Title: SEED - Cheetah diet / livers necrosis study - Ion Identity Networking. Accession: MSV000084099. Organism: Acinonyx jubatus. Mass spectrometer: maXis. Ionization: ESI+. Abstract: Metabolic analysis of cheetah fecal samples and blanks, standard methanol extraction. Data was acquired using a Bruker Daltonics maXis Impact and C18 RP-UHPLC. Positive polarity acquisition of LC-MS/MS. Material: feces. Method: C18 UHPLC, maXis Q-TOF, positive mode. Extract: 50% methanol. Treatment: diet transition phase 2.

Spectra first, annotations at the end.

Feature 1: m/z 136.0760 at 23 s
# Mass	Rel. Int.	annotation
65.039	9.16	C5H5+
77.039	28.52	C6H5+
91.055	100.00	C7H7+
92.059	6.38
93.067	5.68
94.043	5.20
94.064	4.56
95.049	15.60	C6H7O+
96.054	4.56
103.054	49.10
105.044	6.48
107.049	36.91	C7H7O+
117.056	4.45
118.064	6.86
119.044	8.42
121.064	11.10
Feature 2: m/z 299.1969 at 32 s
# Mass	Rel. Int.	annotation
98.097	1.82	C6H12N+
124.113	1.40	C8H14N+
136.113	1.40	C9H14N+
138.128	18.49	C9H16N+
150.128	19.69	C10H16N+
151.131	1.83
152.144	32.01	C10H18N+
153.146	3.15
167.154	1.71	C10H19N2+
169.171	8.70	C10H21N2+
179.155	5.51	C11H19N2+
235.178	1.29
281.186	9.04	C15H25N2O3+
299.196	100.00	C15H27N2O4+ (precursor)
Feature 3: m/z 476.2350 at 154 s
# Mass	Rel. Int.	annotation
86.097	13.51	C5H12N+
102.055	9.43	C4H8NO2+
129.066	13.84	C5H9N2O2+
131.082	29.83	C5H11N2O2+
132.102	37.13	C6H14NO2+
141.065	25.56
159.077	36.91	C6H11N2O3+
169.060	54.59	C7H9N2O3+
173.128	49.49	C8H17N2O2+
187.071	100.00	C7H11N2O4+
188.071	12.92	C11H10NO2+
201.124	12.71	C9H17N2O3+
212.104	29.83	C9H14N3O3+
216.101	18.19	C11H12N4O+•
219.134	66.16	C9H19N2O4+
229.117	13.57	C8H15N5O3+•
240.099	21.47	C10H14N3O4+
258.109	27.88	C10H16N3O5+
299.138	13.98	C14H21NO6+•
309.119	26.22	C12H21O9+
327.129	34.45
394.207	14.59	C17H32NO9+
Feature 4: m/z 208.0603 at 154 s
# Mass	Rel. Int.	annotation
84.960	6.39
116.050	14.29	C8H6N+
117.052	4.20
134.060	15.42	C8H8NO+
144.044	25.15	C9H6NO+
145.047	4.82
148.041	8.58
149.058	4.02
162.055	100.00	C9H8NO2+
Feature 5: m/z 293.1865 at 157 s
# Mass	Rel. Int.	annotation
103.054	12.54	C8H7+
107.049	7.56	C7H7O+
120.082	9.03	C8H10N+
131.050	13.01	C9H7O+
146.061	12.07	C9H8NO+
170.098	11.06
188.107	100.00	C12H14NO+
189.110	10.78
234.112	36.23	C13H16NO3+
235.114	8.23
Feature 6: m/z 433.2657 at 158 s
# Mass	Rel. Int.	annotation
86.096	20.89	C5H12N+
101.071	6.77	C4H9N2O+
128.107	5.82	C7H14NO+
173.129	100.00	C8H17N2O2+
174.132	7.72
185.167	4.87
201.122	26.22
215.139	4.29	C10H19N2O3+
233.150	9.17	C10H21N2O4+
Feature 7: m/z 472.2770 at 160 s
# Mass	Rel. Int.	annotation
70.066	7.34	C4H8N+
86.096	6.55	C5H12N+
153.101	7.84
157.133	18.35	C8H17N2O+
171.113	5.09	C8H15N2O2+
181.098	6.23	C9H13N2O2+
185.128	25.98	C9H17N2O2+
187.108	100.00	C8H15N2O3+
188.112	10.42
199.108	4.55	C9H15N2O3+
209.092	4.98	C10H13N2O3+
270.145	4.50	C12H20N3O4+
288.155	9.73	C12H22N3O5+
341.182	4.14	C15H25N4O5+
Feature 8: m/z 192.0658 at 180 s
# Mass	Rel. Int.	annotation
104.049	9.78	C7H6N+
107.049	19.70
118.065	5.04	C8H8N+
128.049	45.87	C9H6N+
129.047	6.15
132.045	16.43	C8H6NO+
135.044	15.22
146.060	100.00	C9H8NO+
147.063	6.50
Feature 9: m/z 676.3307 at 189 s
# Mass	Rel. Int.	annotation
126.055	6.38	C6H8NO2+
130.065	11.61	C9H8N+
157.100	7.42
159.091	100.00	C10H11N2+
160.097	14.48
173.128	10.64	C8H17N2O2+
185.090	15.15
187.084	7.54	C6H11N4O3+
201.125	19.29	C9H17N2O3+
203.103	98.68	C8H15N2O4+
204.109	21.35	C6H14N5O3+
246.129	8.03
274.118	24.27	C14H16N3O3+
288.135	12.47	C15H18N3O3+
290.138	32.47
369.195	26.22
387.200	12.83
430.206	6.57
456.214	8.03	C24H30N3O6+
474.237	48.97
475.232	7.97
676.335	10.16	C31H46N7O10+ (precursor)
Feature 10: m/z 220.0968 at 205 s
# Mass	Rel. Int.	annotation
77.040	12.92	C6H5+
79.055	7.67	C6H7+
103.055	24.16	C8H7+
104.054	6.35
105.070	100.00	C8H9+
106.066	8.27	C7H8N+
107.051	7.87
120.080	9.83	C8H10N+
124.076	4.99	C7H10NO+
128.060	6.26
129.070	13.92	C10H9+
130.062	5.35
144.042	4.03
144.081	11.80	C10H10N+
146.097	8.62	C10H12N+
156.082	17.09
157.065	7.11	C11H9O+
174.093	20.07
210.043	4.49
Feature 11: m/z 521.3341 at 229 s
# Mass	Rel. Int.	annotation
86.096	65.09	C5H12N+
182.082	7.49	C9H12NO3+
199.181	100.00	C11H23N2O+
200.183	13.95
227.176	63.13	C12H23N2O2+
228.178	9.76
295.164	22.19
296.168	5.12
Feature 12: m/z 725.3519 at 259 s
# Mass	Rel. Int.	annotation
116.072	16.98	C5H10NO2+
120.081	55.57	C8H10N+
189.104	16.02
207.111	34.16
217.098	35.82	C12H13N2O2+
229.156	40.16	C11H21N2O3+
233.167	15.94
235.109	100.00	C12H15N2O3+
261.163	19.46
263.102	66.65	C13H15N2O4+
332.125	99.32	C16H18N3O5+
333.128	21.46
350.136	73.29
451.199	31.13
452.193	17.32
469.213	23.33	C29H29N2O4+
479.193	52.59
497.203	44.43	C25H29N4O7+
498.201	22.16
582.290	35.06	C27H42N4O10+•
592.276	26.78	C31H38N5O7+
610.287	71.09	C31H40N5O8+
Feature 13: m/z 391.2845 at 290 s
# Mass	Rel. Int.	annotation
105.070	39.84	C8H9+
107.085	37.28	C8H11+
119.086	33.25	C9H11+
121.101	21.15	C9H13+
131.085	23.32	C10H11+
133.102	48.24	C10H13+
135.116	20.86	C10H15+
145.102	38.01	C11H13+
147.117	80.71	C11H15+
159.117	29.17	C12H15+
161.132	58.98	C12H17+
185.134	20.46
189.127	22.38	C13H17O+
207.139	38.48	C13H19O2+
211.148	32.13	C16H19+
213.165	42.60	C16H21+
231.174	27.34	C16H23O+
247.171	31.88
261.187	50.68
355.262	100.00	C24H35O2+
356.265	27.78
373.275	30.35	C24H37O3+
Feature 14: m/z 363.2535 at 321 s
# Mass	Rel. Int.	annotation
109.101	11.30	C8H13+
119.086	12.15	C9H11+
133.099	9.66
137.097	17.63	C9H13O+
145.102	13.75	C11H13+
147.117	14.04	C11H15+
159.117	12.40	C12H15+
161.132	10.11
171.116	17.88
173.133	11.30	C13H17+
185.133	12.50	C14H17+
199.149	20.37	C15H19+
241.197	16.09
253.195	21.17	C19H25+
255.212	14.94	C19H27+
257.226	11.95
281.226	100.00	C21H29+
282.231	16.09
299.236	89.79	C21H31O+
300.239	16.98
317.245	12.85
327.231	23.11	C22H31O2+
Feature 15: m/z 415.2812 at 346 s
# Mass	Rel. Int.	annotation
81.071	11.11
107.086	14.32	C8H11+
109.103	13.42
121.103	14.75
123.116	11.90
135.118	25.34	C10H15+
147.117	33.23	C11H15+
149.133	12.60	C11H17+
161.133	30.49	C12H17+
175.149	17.43	C13H19+
187.148	11.19	C14H19+
201.161	14.82
209.156	12.32
215.178	11.16
221.153	10.84
247.171	10.96
261.185	22.85	C17H25O2+
275.201	11.90	C18H27O2+
339.269	16.26	C24H35O+
357.279	100.00	C24H37O2+
358.281	21.22
415.280	61.62	C24H40NaO4+ (precursor)
Feature 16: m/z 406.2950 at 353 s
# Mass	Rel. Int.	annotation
95.086	7.82	C7H11+
145.102	40.38	C11H13+
147.117	26.15	C11H15+
148.121	7.22
165.128	7.65	C11H17O+
185.135	6.62
197.131	6.84
199.149	13.21	C15H19+
211.150	7.86
213.161	7.65
229.159	9.66	C16H21O+
307.242	19.19	C23H31+
308.246	11.41
325.252	100.00	C23H33O+
326.258	36.06
335.236	20.76	C24H31O+
352.264	8.29	C24H34NO+
353.246	25.78
354.246	7.73
370.268	6.75
371.258	71.19	C24H35O3+
372.260	18.76
Feature 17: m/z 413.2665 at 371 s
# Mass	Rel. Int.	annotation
91.055	4.97	C7H7+
119.087	7.14
121.099	4.97
133.101	5.26	C10H13+
145.101	6.48	C11H13+
147.120	5.09
149.133	6.14	C11H17+
159.119	6.45
161.133	4.15	C12H17+
173.131	5.83
189.165	7.11
213.165	6.68	C16H21+
215.178	6.09
247.167	6.99	C14H24NaO2+
275.204	6.20
337.255	7.90
355.261	13.99	C22H36NaO2+
357.278	10.38
358.279	5.72
397.310	11.40
411.226	7.14
413.266	100.00	C24H38NaO4+ (precursor)
Feature 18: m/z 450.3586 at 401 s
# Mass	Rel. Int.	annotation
69.071	7.32
81.071	17.41
85.029	20.79	C4H5O2+
95.086	9.67	C7H11+
107.087	5.94
109.102	31.08	C8H13+
124.120	5.94
137.134	8.15	C10H17+
147.116	5.32
149.135	5.39
153.125	6.29
205.163	7.81
249.183	5.66
379.290	6.35
397.311	14.92	C27H41O2+
398.311	6.01
450.359	100.00	C27H48NO4+ (precursor)
Feature 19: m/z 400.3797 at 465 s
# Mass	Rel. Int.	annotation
117.960	6.81
133.974	5.54
311.295	100.00	C20H39O2+
312.303	17.60
313.307	6.17
400.379	7.31	C24H50NO3+ (precursor)
Feature 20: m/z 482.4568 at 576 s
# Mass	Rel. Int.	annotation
85.102	7.14
121.099	5.43
149.135	10.78
166.160	100.00	C11H20N+
167.161	12.50
184.889	11.36
194.154	70.02	C12H20NO+
195.158	8.29
212.164	58.79	C12H22NO2+
268.300	27.93	C18H38N+
270.316	68.95	C18H40N+
271.319	9.50
436.450	14.00	C29H58NO+
437.459	8.29
464.445	35.57	C30H58NO2+
465.448	21.79

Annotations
1 (136.0760): Ion formula C8H10NO+; adduct and structure open. Possibly formed in the source.
2 (299.1969): Likely formula C15H26N2O4 ([M+H]+, ion C15H27N2O4+). Class: Quinolizidines.
Chance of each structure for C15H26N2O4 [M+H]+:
- 0.16 O=C(O)CCC(O)C(=O)NCC1CCCN2CCCCC12 (in silico)
- 0.03 O=C(CC(O)CO)C(=O)NCC1CCCN2CCCCC12 (in silico)
- 0.81 not listed
3 (476.2350): Likely formula C19H33N5O9 ([M+H]+, ion C19H34N5O9+). Class: Carboxylic acids and derivatives.
4 (208.0603): Likely formula C10H9NO4 ([M+H]+, ion C10H10NO4+). Class: Indoles and derivatives.
Chance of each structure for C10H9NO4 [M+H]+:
- 0.14 2-(7-hydroxy-2-oxo-1,3-dihydroindol-3-yl)acetic acid, O=C(O)CC1C(=O)Nc2c(O)cccc21
- 0.05 2-(6-hydroxy-2-oxo-1,3-dihydroindol-3-yl)acetic acid, O=C(O)CC1C(=O)Nc2cc(O)ccc21
- 0.03 2-(5-hydroxy-2-oxo-1,3-dihydroindol-3-yl)acetic acid, O=C(O)CC1C(=O)Nc2ccc(O)cc21 (in silico)
- 0.78 not listed
5 (293.1865): Likely formula C16H25N2O3 ([M]+, ion C16H25N2O3+). Class: Carboxylic acids and derivatives.
Chance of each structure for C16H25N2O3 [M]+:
- 0.22 C[N+](C)(C)CCCC(=O)NC(Cc1ccccc1)C(=O)O (in silico)
- 0.78 not listed
6 (433.2657): Likely formula C19H36N4O7 ([M+H]+, ion C19H37N4O7+).
Chance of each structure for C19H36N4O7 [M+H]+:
- 0.08 CC(C)CC(NC(=O)C(NC(=O)C(N)C(C)O)C(C)C)C(=O)NC(C(=O)O)C(C)O (in silico)
- 0.03 CCC(C)C(NC(=O)C(NC(=O)C(N)C(C)O)C(C)C)C(=O)NC(C(=O)O)C(C)O (in silico)
- 0.89 not listed
7 (472.2770): Likely formula C21H37N5O7 ([M+H]+, ion C21H38N5O7+). Class: Polypeptides.
Chance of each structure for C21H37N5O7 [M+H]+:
- 0.08 CC(C)CC(N)C(=O)NC(C)C(=O)NC(C(=O)N1CCCC1C(=O)NC(C)C(=O)O)C(C)O (in silico)
- 0.03 CCC(C)C(N)C(=O)NC(C)C(=O)NC(C(=O)N1CCCC1C(=O)NC(C)C(=O)O)C(C)O (in silico)
- 0.89 not listed
8 (192.0658): (2-oxo-2,3-dihydro-1H-indol-3-yl)acetic acid, C10H9NO3, [M+H]+, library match (level 2). SMILES O=C(O)CC1C(O)=Nc2ccccc21 The isomer 2-oxo-1,2,3,4-tetrahydroquinoline-4-carboxylic acid (O=C1CC(C(=O)O)c2ccccc2N1) fits about as well. Class: Indoles and derivatives.
9 (676.3307): Likely formula C31H45N7O10 ([M+H]+, ion C31H46N7O10+). Class: Polypeptides.
Chance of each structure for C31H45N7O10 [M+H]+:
- 0.19 CC(C)C(N)C(=O)NC(C(=O)NC(Cc1c[nH]c2ccccc12)C(=O)NC(CO)C(=O)N1CCCC1C(=O)NC(CO)C(=O)O)C(C)O (in silico)
- 0.81 not listed
10 (220.0968): Ion formula C12H14NO3+; adduct and structure open. Class: Carboxylic acids and derivatives.
11 (521.3341): Likely formula C27H44N4O6 ([M+H]+, ion C27H45N4O6+). Class: Polypeptides.
12 (725.3519): Likely formula C36H48N6O10 ([M+H]+, ion C36H49N6O10+).
13 (391.2845): Ion formula C24H39O4+; adduct and structure open. Class: Steroids and steroid derivatives.
14 (363.2535): Ion formula C22H35O4+; adduct and structure open. Class: Steroids and steroid derivatives.
Chance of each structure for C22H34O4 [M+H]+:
- 0.06 CC(=O)C1CCC2C3CCC4(C(=O)O)CC(O)CCC4(C)C3CCC12C
- 0.06 CC(=O)C1(O)CCC2C3CCC4CC(OC=O)CCC4(C)C3CCC21C (in silico)
- 0.06 CC(C(=O)O)C1CCC2C3CCC4CC(O)CCC4(C)C3C(=O)CC12C
- 0.82 not listed
15 (415.2812): C24H40O4, [M+Na]+: Isodeoxycholic acid or an isomer (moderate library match). CC(CCC(=O)O)C1CCC2C3C(O)CC4CCCCC4(C)C3CC(O)C12C The spectrum does not separate it from CC(CCC(=O)O)C1CCC2C3CCC4C(O)C(O)CCC4(C)C3CCC12C. Class: Lipids and lipid-like molecules > Steroids and steroid derivatives.
16 (406.2950): Likely formula C24H36O4 ([M+NH4]+, ion C24H40NO4+). Class: Steroids and steroid derivatives.
Chance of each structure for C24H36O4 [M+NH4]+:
- 0.45 3,12-Diketocholanic acid, CC(CCC(=O)O)C1CCC2C3CCC4CC(=O)CCC4(C)C3CC(=O)C12C
- 0.07 3,7-Diketocholanic acid, CC(CCC(=O)O)C1CCC2C3C(=O)CC4CC(=O)CCC4(C)C3CCC12C
- 0.48 not listed
17 (413.2665): Ion formula C24H38NaO4+; adduct and structure open. Class: Steroids and steroid derivatives. Possibly formed in the source.
18 (450.3586): Ion formula C27H48NO4+; adduct and structure open.
19 (400.3797): Ion formula C24H50NO3+; adduct and structure open.
Chance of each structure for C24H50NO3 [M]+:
- 0.40 2-hydroxyethyl-dimethyl-(2-octadecanoyloxyethyl)azanium, CCCCCCCCCCCCCCCCCC(=O)OCC[N+](C)(C)CCO
- 0.60 not listed
20 (482.4568): Likely formula C30H59NO3 ([M+H]+, ion C30H60NO3+). Class: Fatty Acyls.
